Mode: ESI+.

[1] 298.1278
5-25%:
132.0808 [C9H10N+]; 136.0618; 216.1021 [C13H14NO2+ loss of CH6O4]; 131.0577; 198.0912 [C13H12NO+]; 91.0542 [C7H7+]; 156.0807 [C11H10N+]; 130.0653 [C9H8N+]; 252.1228 [C13H18NO4+ loss of CH2O2]; 144.0810 [C10H10N+]; 84.0808 [C5H10N+]; 166.0862 [C9H12NO2+]; 281.1211
above 25% of base peak:
234.1124 [C13H16NO3+ loss of CH2O2 + H2O]; 280.1175 [C14H18NO5+ loss of H2O]; 262.1073 [C14H16NO4+ loss of 2 H2O]; 152.0567; 120.0808 [C8H10N+]
Identity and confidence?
Likely formula C14H19NO6 ([M+H]+, ion C14H20NO6+). Likely class: Carboxylic acids and derivatives. RT = 0.5 min.
Candidates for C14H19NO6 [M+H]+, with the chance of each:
- O=C(O)C(Cc1ccccc1)NCC1(O)OCC(O)C1O, p=24%
- O=C(O)C(Cc1ccccc1)NCC(=O)C(O)C(O)CO, p=19%
- something else, p=57%

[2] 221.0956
5-25%:
205.0533; 175.0868; 127.0866 [C6H11N2O+ loss of C2H6O2S]; 85.0285 [C4H5O2+]; 84.0808 [C5H10N+]; 74.0602 [C3H8NO+]; 158.0603; 72.0810 [C4H10N+]; 56.0499 [C3H6N+]; 130.0495 [C5H8NO3+ loss of C3H9NS]; 173.0918 [C7H13N2O3+ loss of CH4S]; 221.0947 [precursor]; 61.0112 [C2H5S+]; 136.0756 [C8H10NO+ loss of H7NO2S]
above 25% of base peak:
150.0584 [C5H12NO2S+ loss of C3H5NO]; 145.0495; 104.0528 [C4H10NS+]; 133.0318 [C5H9O2S+ loss of C3H8N2O]
What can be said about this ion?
Likely formula C8H16N2O3S ([M+H]+, ion C8H17N2O3S+). Likely class: Carboxylic acids and derivatives. RT = 0.4 min.
Candidates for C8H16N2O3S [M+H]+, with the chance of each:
- Alanyl-methionine, CSCCC(NC(=O)C(C)N)C(=O)O, p=30%
- something else, p=70%

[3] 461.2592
below 5%:
110.0713 [C5H8N3+]; 84.0806 [C5H10N+]; 129.1016 [C6H13N2O+]; 147.0760 [C5H11N2O3+]
5-25%:
201.1233 [C9H17N2O3+]; 261.1437 [C11H21N2O5+]; 70.0655 [C4H8N+]; 243.1346 [C11H19N2O4+]
above 25% of base peak:
86.0965 [C5H12N+]; 173.1287 [C8H17N2O2+]; 72.0812 [C4H10N+]
Which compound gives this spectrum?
Likely formula C20H36N4O8 ([M+H]+, ion C20H37N4O8+). Likely class: Polypeptides. RT = 2.2 min

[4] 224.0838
below 5%:
155.9746
5-25%:
224.0837 [precursor]; 189.0465 [C12H10Cl+ loss of H2O + NH3]; 163.0309 [C10H8Cl+ loss of C2H7NO]; 67.0546 [C5H7+]; 206.0732 [C12H13ClN+ loss of H2O]; 208.0605
above 25% of base peak:
207.0572 [C12H12ClO+ loss of NH3]; 125.0152 [C7H6Cl+ loss of C5H9NO]; 179.0622 [C11H12Cl+ loss of CH3NO]
What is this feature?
[M+H]+ of C12H14ClNO. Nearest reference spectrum Norketamine, NC1(c2ccccc2Cl)CCCCC1=O; the fit is partial, so an isomer is as likely. RT = 2.4 min

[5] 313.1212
below 5%:
182.0813 [C9H12NO3+]; 137.0792; 313.1203 [precursor]
5-25%:
56.0500 [C3H6N+]; 118.0861 [C5H12NO2+]; 195.0653 [C10H11O4+]; 72.0809 [C4H10N+]; 101.0600 [C5H9O2+]; 61.0111 [C2H5S+]; 116.0706 [C5H10NO2+]; 84.0807 [C5H10N+]
above 25% of base peak:
136.0757 [C8H10NO+]; 104.0526 [C4H10NS+]
Best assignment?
Likely formula C14H20N2O4S ([M+H]+, ion C14H21N2O4S+). RT = 0.8 min.
Candidates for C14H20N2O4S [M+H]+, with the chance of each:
- Tyr-Met, CSCCC(NC(=O)C(N)Cc1ccc(O)cc1)C(=O)O, p=9%
- Methionyl-tyrosine, CSCCC(N)C(=O)NC(Cc1ccc(O)cc1)C(=O)O, p=9%
- something else, p=82%

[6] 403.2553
below 5%:
300.0979; 63.9452
5-25%:
84.0807 [C5H10N+]; 187.1076 [C8H15N2O3+]; 260.0585; 159.1130 [C7H15N2O2+]; 129.1022 [C6H13N2O+]; 124.0756 [C7H10NO+]; 169.0986; 217.1543 [C10H21N2O3+]; 273.9732; 120.0807 [C8H10N+]; 167.0704 [C9H11O3+]; 143.1175 [C7H15N2O+]; 125.8637
above 25% of base peak:
72.0811 [C4H10N+]; 86.0965 [C5H12N+]; 70.0655 [C4H8N+]
What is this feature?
Likely formula C18H34N4O6 ([M+H]+, ion C18H35N4O6+). RT = 2.2 min

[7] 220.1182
below 5%:
111.0798 [C7H11O+]
5-25%:
185.0802 [C9H13O4+ loss of H2O + NH3]; 86.0965; 84.0809
above 25% of base peak:
139.0753 [C8H11O2+ loss of CH7NO3]; 167.0703 [C9H11O3+ loss of 2 H2O + NH3]; 90.9768
What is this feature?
Likely formula C9H14O5 ([M+NH4]+, ion C9H18NO5+). RT = 1.6 min.
Candidates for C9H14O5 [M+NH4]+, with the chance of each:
- 4-oxononanedioic acid, O=C(O)CCCCC(=O)CCC(=O)O, p=11%
- 5-oxononanedioic acid, O=C(O)CCCC(=O)CCCC(=O)O, p=5%
- something else, p=84%

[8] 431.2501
below 5%:
88.0448
5-25%:
243.1335 [C11H19N2O4+]; 229.1185 [C10H17N2O4+]; 132.1020 [C6H14NO2+]; 201.1235 [C9H17N2O3+]; 203.1392 [C9H19N2O3+]; 173.0925 [C7H13N2O3+]; 136.0759 [C8H10NO+]; 70.0655 [C4H8N+]; 84.0810 [C5H10N+]; 102.0550 [C4H8NO2+]; 143.1181 [C7H15N2O+]; 197.1283 [C10H17N2O2+]; 201.0876 [C8H13N2O4+]; 201.9296; 215.1385 [C10H19N2O3+]
above 25% of base peak:
72.0811 [C4H10N+]; 86.0966 [C5H12N+]
What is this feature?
Likely formula C19H34N4O7 ([M+H]+, ion C19H35N4O7+). RT = 2.2 min

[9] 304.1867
5-25%:
185.1283 [C9H17N2O2+]; 70.0654 [C4H8N+]; 215.1400 [C10H19N2O3+ loss of C3H7NO2]; 136.0619; 188.0539; 72.0811 [C4H10N+]; 84.0808 [C5H10N+]; 129.1023 [C6H13N2O+]; 201.1246; 171.1132 [C8H15N2O2+]; 120.0657 [C4H10NO3+]; 179.0939; 101.0708 [C4H9N2O+]
above 25% of base peak:
86.0965 [C5H12N+]; 157.1336 [C8H17N2O+]; 187.1442 [C9H19N2O2+]; 143.1179 [C7H15N2O+]; 110.0712 [C5H8N3+]
Best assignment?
Likely formula C13H25N3O5 ([M+H]+, ion C13H26N3O5+). Likely class: Polypeptides. RT = 0.5 min.
Candidates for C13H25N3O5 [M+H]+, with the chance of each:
- Ile-Ala-Thr, CCC(C)C(N)C(=O)NC(C)C(=O)NC(C(=O)O)C(C)O, p=24%
- Leu-Ala-Thr, CC(C)CC(N)C(=O)NC(C)C(=O)NC(C(=O)O)C(C)O, p=6%
- something else, p=70%

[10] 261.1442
below 5%:
84.0809 [C5H10N+]; 133.1054; 101.0710 [C4H9N2O+]
5-25%:
102.0549 [C4H8NO2+]; 242.1499; 129.0658 [C5H9N2O2+]; 225.1232 [C11H17N2O3+ loss of 2 H2O]; 83.0605 [C4H7N2+]; 198.1313; 141.0657 [C6H9N2O2+]; 244.1369
above 25% of base peak:
197.1284 [C10H17N2O2+ loss of CH2O2 + H2O]; 86.0965 [C5H12N+]; 132.1019 [C6H14NO2+]; 84.0445 [C4H6NO+]; 243.1336 [C11H19N2O4+ loss of H2O]
Which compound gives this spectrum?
Likely formula C11H20N2O5 ([M+H]+, ion C11H21N2O5+). RT = 0.6 min.
Candidates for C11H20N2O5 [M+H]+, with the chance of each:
- glutamylisoleucine, CCC(C)C(NC(=O)C(N)CCC(=O)O)C(=O)O, p=43%
- Glu-Leu, CC(C)CC(NC(=O)C(N)CCC(=O)O)C(=O)O, p=3%
- gamma-Glu-Ile, CCC(C)C(NC(=O)CCC(N)C(=O)O)C(=O)O, p=3%
- something else, p=51%

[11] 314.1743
below 5%:
110.0713; 148.0973; 149.0596; 271.1330 [C17H19O3+ loss of C2H5N]; 297.0749; 137.0603 [C8H9O2+]; 239.1062 [C16H15O2+ loss of C3H9NO]; 121.0646 [C8H9O+]; 129.1018
5-25%:
107.0491 [C7H7O+]; 269.1171 [C17H17O3+ loss of C2H7N]; 70.0655; 86.0964; 72.0810; 175.0751 [C11H11O2+]; 84.0807
above 25% of base peak:
314.1742 [precursor]; 58.0656 [C3H8N+]
What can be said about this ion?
Tentative: Lotusine (C19H24NO3, [M]+), COc1cc2c(cc1O)CC[N+](C)(C)C2Cc1ccc(O)cc1, or a close isomer. Ambiguous: Magnocurarine (COc1cc2c(cc1O)C(Cc1ccc(O)cc1)[N+](C)(C)CC2) fits too. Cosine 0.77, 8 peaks. RT = 2.0 min

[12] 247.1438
below 5%:
120.0804 [C8H10N+]; 101.0597 [C5H9O2+]; 70.0653 [C4H8N+]; 189.0489; 72.0811 [C4H10N+]; 110.0712; 55.0546 [C4H7+]; 87.0997; 129.1017 [C6H13N2O+]; 195.0496; 136.0749 [C8H10NO+]; 183.1021; 84.0805 [C5H10N+]
5-25%:
86.0966 [C5H12N+]; 147.0915 [C9H11N2+]; 130.0652 [C9H8N+]; 124.0870
above 25% of base peak:
247.1440 [precursor]
What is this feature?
The ion is C14H19N2O2+. RT = 2.4 min

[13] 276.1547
5-25%:
84.0809 [C5H10N+]; 69.0449 [C3H5N2+]; 60.0448 [C2H6NO+]; 120.0810 [C8H10N+]; 129.1022 [C6H13N2O+]; 173.1284 [C8H17N2O2+]; 84.0444 [C4H6NO+]; 219.1338 [C9H19N2O4+ loss of C2H3NO]; 70.0654 [C4H8N+]; 72.0810 [C4H10N+]
above 25% of base peak:
86.0965 [C5H12N+]; 132.1019 [C6H14NO2+]; 117.0657 [C4H9N2O2+]; 145.0606 [C5H9N2O3+]; 99.0552 [C4H7N2O+]
Annotation?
Likely formula C11H21N3O5 ([M+H]+, ion C11H22N3O5+). RT = 0.6 min.
Candidates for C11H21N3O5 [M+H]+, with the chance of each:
- Gly-Ser-Leu, CC(C)CC(NC(=O)C(CO)NC(=O)CN)C(=O)O, p=41%
- Gly-Ser-Ile, CCC(C)C(NC(=O)C(CO)NC(=O)CN)C(=O)O, p=6%
- something else, p=53%

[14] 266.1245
below 5%:
151.0617 [C6H7N4O+]; 120.0806 [C8H10N+]
5-25%:
86.0965 [C5H12N+]; 120.0443 [C7H6NO+]; 117.0546 [C5H9O3+]; 84.0809 [C5H10N+]; 72.0811 [C4H10N+]; 194.0494; 70.0654 [C4H8N+]; 129.1020 [C6H13N2O+]
above 25% of base peak:
150.0775 [C6H8N5+]
Identity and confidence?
Likely formula C11H15N5O3 ([M+H]+, ion C11H16N5O3+). RT = 0.5 min

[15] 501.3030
below 5%:
483.2944 [C22H39N6O6+ loss of H2O]
5-25%:
260.1610 [C11H22N3O4+]; 197.1285 [C10H17N2O2+]; 196.1445 [C10H18N3O+]; 224.1393 [C11H18N3O2+]; 355.2332 [C17H31N4O4+]; 242.1496 [C11H20N3O3+]; 70.0654 [C4H8N+]; 225.1231 [C11H17N2O3+]; 72.0810 [C4H10N+]; 129.0659 [C5H9N2O2+]; 101.0711 [C4H9N2O+]; 243.1346; 501.3086 [precursor]
above 25% of base peak:
86.0965 [C5H12N+]; 147.0764 [C5H11N2O3+]; 130.0497 [C5H8NO3+]; 214.1555 [C10H20N3O2+]
Identity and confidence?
Likely formula C22H40N6O7 ([M+H]+, ion C22H41N6O7+). RT = 2.2 min.
Candidates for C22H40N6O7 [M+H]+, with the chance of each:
- CC(C)CC(NC(=O)C(N)CCC(N)=O)C(=O)NC(CC(C)C)C(=O)NC(CCC(N)=O)C(=O)O (in silico), p=11%
- CCC(C)C(NC(=O)C(N)CCC(N)=O)C(=O)NC(CC(C)C)C(=O)NC(CCC(N)=O)C(=O)O (in silico), p=4%
- something else, p=85%

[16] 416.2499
below 5%:
59.9421
5-25%:
70.0656 [C4H8N+]; 285.1556 [C12H21N4O4+]; 132.1018 [C6H14NO2+]; 231.1690; 152.0337 [C7H6NO3+]; 84.0807 [C5H10N+]; 129.0659 [C5H9N2O2+]; 129.1021 [C6H13N2O+]; 136.0754 [C8H10NO+]; 261.9255
above 25% of base peak:
186.0874 [C7H12N3O3+]; 72.0810 [C4H10N+]; 86.0964 [C5H12N+]; 75.0556 [C2H7N2O+]; 169.0611 [C7H9N2O3+]
What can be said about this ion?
Likely formula C18H33N5O6 ([M+H]+, ion C18H34N5O6+). RT = 1.9 min

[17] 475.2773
5-25%:
72.0811 [C4H10N+]; 132.1019 [C6H14NO2+]; 74.0602 [C3H8NO+]; 197.1286 [C10H17N2O2+]; 187.1448 [C9H19N2O2+]; 186.1232 [C8H16N3O2+]; 84.0808 [C5H10N+]; 84.0444 [C4H6NO+]; 214.1182 [C9H16N3O3+]; 129.1023 [C6H13N2O+]; 102.0549 [C4H8NO2+]; 344.1825 [C15H26N3O6+]; 201.1245
above 25% of base peak:
86.0965 [C5H12N+]; 243.1337 [C11H19N2O4+]; 215.1392 [C10H19N2O3+]; 70.0654 [C4H8N+]; 233.1496 [C10H21N2O4+]
What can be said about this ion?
Likely formula C21H38N4O8 ([M+H]+, ion C21H39N4O8+). RT = 2.5 min

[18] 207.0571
below 5%:
107.0478
5-25%:
184.9698; 120.9809; 143.9971; 138.9942 [C7H4ClO+ loss of C5H8]; 163.0313 [C10H8Cl+ loss of C2H4O]; 147.0802 [C10H11O+ loss of C2HCl]; 95.0490 [C6H7O+]; 141.0104 [C7H6ClO+ loss of C5H6]; 149.0595; 67.0544 [C5H7+]; 102.9703; 174.9855; 189.0476 [C12H10Cl+ loss of H2O]
above 25% of base peak:
125.0153 [C7H6Cl+ loss of C5H6O]; 207.0569 [precursor]; 84.9598; 179.0618 [C11H12Cl+ loss of CO]
What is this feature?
The ion is C12H12ClO+. This ion alone may not settle the call. RT = 2.4 min

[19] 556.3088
below 5%:
183.1133 [C9H15N2O2+]; 529.5090; 231.1187
5-25%:
327.2032; 72.0810 [C4H10N+]; 213.0868 [C9H13N2O4+]; 86.0965 [C5H12N+]; 133.0606 [C4H9N2O3+]
above 25% of base peak:
230.1138; 200.1394 [C9H18N3O2+]; 70.0654 [C4H8N+]; 228.1345 [C10H18N3O3+]
Annotation?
Likely formula C24H41N7O8 ([M+H]+, ion C24H42N7O8+). RT = 2.2 min.
Candidates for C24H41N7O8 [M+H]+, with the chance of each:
- CCC(C)C(NC(=O)C(N)CC(N)=O)C(=O)NC(C(=O)N1CCCC1C(=O)NC(CC(N)=O)C(=O)O)C(C)C (in silico), p=12%
- CC(C)CC(NC(=O)C(N)CC(N)=O)C(=O)NC(C(=O)N1CCCC1C(=O)NC(CC(N)=O)C(=O)O)C(C)C (in silico), p=3%
- something else, p=85%

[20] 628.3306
below 5%:
256.1303; 141.1025 [C7H13N2O+]; 566.8022; 416.2232
5-25%:
186.1236 [C8H16N3O2+]; 243.1346; 197.1289 [C10H17N2O2+]; 72.0811 [C4H10N+]; 127.0864 [C6H11N2O+]; 86.0965 [C5H12N+]; 187.0714 [C7H11N2O4+]; 302.1338 [C12H20N3O6+]
above 25% of base peak:
415.2186 [C18H31N4O7+]; 70.0655 [C4H8N+]; 155.0813 [C7H11N2O2+]; 284.1231 [C12H18N3O5+]
Annotation?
Likely formula C27H45N7O10 ([M+H]+, ion C27H46N7O10+). RT = 2.6 min

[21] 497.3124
below 5%:
70.0655 [C4H8N+]; 480.2876 [C28H38N3O4+ loss of NH3]; 360.2281 [C20H30N3O3+]; 378.2536 [C24H32N3O+]; 155.1173 [C8H15N2O+]; 129.1024 [C6H13N2O+]; 239.2271
5-25%:
377.2549 [C20H33N4O3+]; 147.0443 [C9H7O2+]; 204.1024 [C12H14NO2+]; 362.2442 [C20H32N3O3+]; 303.1694 [C17H23N2O3+]; 98.0964 [C6H12N+]; 84.0810 [C5H10N+]; 86.0965 [C5H12N+]
above 25% of base peak:
497.3126 [precursor]; 112.1122 [C7H14N+]; 129.1385 [C7H17N2+]
Best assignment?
Likely formula C28H40N4O4 ([M+H]+, ion C28H41N4O4+). RT = 2.2 min.
Candidates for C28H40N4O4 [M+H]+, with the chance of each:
- O=C1CC(c2ccc(O)cc2)NCCCNCCCCN(C(=O)CCc2ccc(O)cc2)CCCN1 (in silico), p=20%
- something else, p=80%

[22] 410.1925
below 5%:
92.9602; 299.1835; 78.0606
5-25%:
102.0550 [C4H8NO2+]; 136.0755 [C8H10NO+]; 182.0811 [C9H12NO3+]; 293.1133 [C14H17N2O5+]; 247.1087 [C13H15N2O3+]; 183.1138 [C9H15N2O2+]; 129.8424; 84.0444 [C4H6NO+]; 353.8270; 385.0948; 79.9709; 165.1513
above 25% of base peak:
72.0811 [C4H10N+]; 201.1236 [C9H17N2O3+]; 229.1183 [C10H17N2O4+]
Annotation?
Likely formula C19H27N3O7 ([M+H]+, ion C19H28N3O7+). Likely class: Polypeptides. RT = 1.2 min.
Candidates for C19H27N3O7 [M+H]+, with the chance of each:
- Val-Glu-Tyr, CC(C)C(N)C(=O)NC(CCC(=O)O)C(=O)NC(Cc1ccc(O)cc1)C(=O)O, p=44%
- Glu-Val-Tyr, CC(C)C(NC(=O)C(N)CCC(=O)O)C(=O)NC(Cc1ccc(O)cc1)C(=O)O, p=5%
- something else, p=51%

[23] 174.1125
below 5%:
95.0854 [C7H11+ loss of CH5NO3]; 126.9555
5-25%:
150.0145; 122.0192; 151.9377; 69.0702 [C5H9+]; 144.9660; 146.0602; 148.9768; 174.1125 [precursor]; 157.1055; 138.0913 [C8H12NO+ loss of 2 H2O]
above 25% of base peak:
156.1021 [C8H14NO2+ loss of H2O]
Annotation?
The ion is C8H16NO3+. RT = 1.6 min

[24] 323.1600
5-25%:
84.0810 [C5H10N+]; 72.0812 [C4H10N+]; 162.0916 [C10H12NO+]; 70.0655 [C4H8N+]; 166.0866 [C9H12NO2+]; 71.0495 [C4H7O+]; 181.0976 [C9H13N2O2+]
above 25% of base peak:
124.0757 [C7H10NO+]; 134.0812 [C5H12NO3+]; 120.0808 [C8H10N+]; 129.1023 [C6H13N2O+]; 86.0966 [C5H12N+]
What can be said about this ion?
Formula C16H22N2O5 ([M+H]+), rings plus double bonds: 7. No structure assigned. RT = 2.5 min

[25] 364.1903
below 5%:
241.8101
5-25%:
74.0603 [C3H8NO+]; 215.1397 [C10H19N2O3+]; 84.0807 [C5H10N+]; 142.1229 [C8H16NO+]; 72.0812 [C4H10N+]; 129.1025 [C6H13N2O+]; 199.1078 [C9H15N2O3+]; 110.0713 [C5H8N3+]; 56.0501 [C3H6N+]; 227.0240; 182.0275 [C8H8NO2S+]; 197.1281 [C10H17N2O2+]
above 25% of base peak:
86.0965 [C5H12N+]; 70.0654 [C4H8N+]; 187.1443 [C9H19N2O2+]; 251.1057 [C9H19N2O4S+]; 150.0584 [C5H12NO2S+]
Best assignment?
Likely formula C15H29N3O5S ([M+H]+, ion C15H30N3O5S+). RT = 2.1 min

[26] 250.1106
below 5%:
226.9222; 70.0654
5-25%:
86.0967; 109.0648 [C7H9O+]; 81.0701 [C6H9+]; 226.9541
above 25% of base peak:
137.0597 [C8H9O2+]; 233.0843 [C10H17O4S+ loss of NH3]; 173.0809 [C8H13O4+ loss of C2H7NS]; 155.0704 [C8H11O3+ loss of C2H9NOS]
Which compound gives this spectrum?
The ion is C10H20NO4S+. RT = 1.0 min

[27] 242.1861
5-25%:
86.0966 [C5H12N+]; 84.0809 [C5H10N+]; 242.1865 [precursor]
above 25% of base peak:
129.1022 [C6H13N2O+]
What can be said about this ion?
The ion is C12H24N3O2+. RT = 2.0 min.
Candidates, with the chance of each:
- isoleucyl-lysine, CCC(C)C(N)C(=O)NC(CCCCN)C(=O)O as [M+H-H2O]+, p=9%
- 3-(4-aminobutyl)-6-(2-methylpropyl)piperazine-2,5-dione, CC(C)CC1NC(=O)C(CCCCN)NC1=O as [M+H]+, p=8%
- something else, p=83%

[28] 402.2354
5-25%:
70.0656 [C4H8N+]; 141.1022 [C7H13N2O+]; 169.0977 [C8H13N2O2+]; 260.0600; 84.0445 [C4H6NO+]; 74.0603 [C3H8NO+]; 132.1012 [C6H14NO2+]; 271.1383; 127.0866 [C6H11N2O+]; 272.1254; 100.0757 [C5H10NO+]
above 25% of base peak:
72.0811 [C4H10N+]; 86.0965 [C5H12N+]; 186.1236 [C8H16N3O2+]; 129.1020 [C6H13N2O+]; 87.0554 [C3H7N2O+]; 214.1190 [C9H16N3O3+]; 84.0809 [C5H10N+]
What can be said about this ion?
Likely formula C17H31N5O6 ([M+H]+, ion C17H32N5O6+). Likely class: Polypeptides. RT = 2.3 min

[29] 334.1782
5-25%:
185.1284 [C9H17N2O2+]; 188.0704; 270.1244; 150.0580 [C5H12NO2S+]; 316.1284; 72.0810 [C4H10N+]; 70.0654 [C4H8N+]; 146.9016; 310.1169; 289.9830; 289.8457; 201.0249; 53.9019; 195.9955
above 25% of base peak:
157.1337 [C8H17N2O+]; 86.0965 [C5H12N+]; 116.0706 [C5H10NO2+]
What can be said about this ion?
Likely formula C14H27N3O4S ([M+H]+, ion C14H28N3O4S+). RT = 1.8 min

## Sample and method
Source: Rattus norvegicus
Instrument: maXis
This injection: method: C18 reverse-phase LC-MS/MS, positive polarity; material: feces
Title: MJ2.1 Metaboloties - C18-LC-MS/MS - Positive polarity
Keywords: MJ2.1 metabolites
Accession: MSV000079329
